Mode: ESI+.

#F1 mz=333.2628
95.0875 -- 43
109.0998 -- 75
113.0967 -- 70 C7H13O+
121.1002 -- 44 C9H13+
127.1117 -- 136 C8H15O+
149.1321 -- 55 C11H17+
169.1210 -- 112 C10H17O2+
183.1356 -- 85
201.1524 -- 96
261.2218 -- 49 C18H29O+
279.2310 -- 1000 C18H31O2+
280.2333 -- 192
297.2422 -- 141 C18H33O3+
298.2477 -- 62
What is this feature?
Likely formula C18H36O5 ([M+H]+, ion C18H37O5+). Estimated probability 0.95. RT = 4.9 min.
Candidates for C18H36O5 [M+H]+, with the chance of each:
- 9% 10,11,12-trihydroxyoctadecanoic acid, CCCCCCC(O)C(O)C(O)CCCCCCCCC(=O)O
- 4% 9,11,12-trihydroxyoctadecanoic acid, CCCCCCC(O)C(O)CC(O)CCCCCCCC(=O)O
- 4% 9,10,12-trihydroxyoctadecanoic acid, CCCCCCC(O)CC(O)C(O)CCCCCCCC(=O)O
- 3% Isophloionolic acid, O=C(O)CCCCCCCC(O)C(O)CCCCCCCCO
- 80% other

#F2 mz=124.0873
79.0565 -- 71
83.0599 -- 151 C4H7N2+
111.0132 -- 52
124.0876 -- 1000 precursor
What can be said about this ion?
Composition C6H10N3+; not identified further. Estimated probability 0.98. RT = 5.0 min

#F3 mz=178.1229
116.0035 -- 69
119.0495 -- 227 C8H7O+
159.0058 -- 55
178.1227 -- 1000 precursor
Best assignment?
Composition C11H16NO+; not identified further. Estimated probability 0.98. RT = 5.6 min

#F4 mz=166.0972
83.0107 -- 18
84.0466 -- 52
120.0784 -- 28
124.0863 -- 685 C6H10N3+
125.0777 -- 59
148.0877 -- 38
149.0701 -- 22
166.0978 -- 1000 precursor
Identity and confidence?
Likely formula C8H11N3O ([M+H]+, ion C8H12N3O+). Estimated probability 0.96. RT = 8.2 min

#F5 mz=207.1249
83.0613 -- 101
84.0423 -- 68
122.0959 -- 34 C8H12N+
124.0878 -- 184
125.0711 -- 37 C6H9N2O+
147.0889 -- 28
148.0855 -- 156
149.0728 -- 61
163.0843 -- 42
164.0469 -- 39
164.1087 -- 28
165.1130 -- 504 C8H13N4+
166.0971 -- 263 C8H12N3O+
207.1229 -- 1000 precursor
Annotation?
Composition C10H15N4O+; not identified further. Estimated probability 1.00. RT = 9.2 min

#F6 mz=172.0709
113.0334 -- 126 C4H5N2O2+
130.0615 -- 1000 C4H8N3O2+
130.0953 -- 54
131.0635 -- 54
172.0701 -- 526 precursor
Which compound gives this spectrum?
Likely formula C6H9N3O3 ([M+H]+, ion C6H10N3O3+). Estimated probability 0.91. RT = 9.4 min

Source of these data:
Mass spectrometer: maXis
Study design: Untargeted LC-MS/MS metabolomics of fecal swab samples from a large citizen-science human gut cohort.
Sample metadata: run type: blank
Title: AmericanGut3K dataset
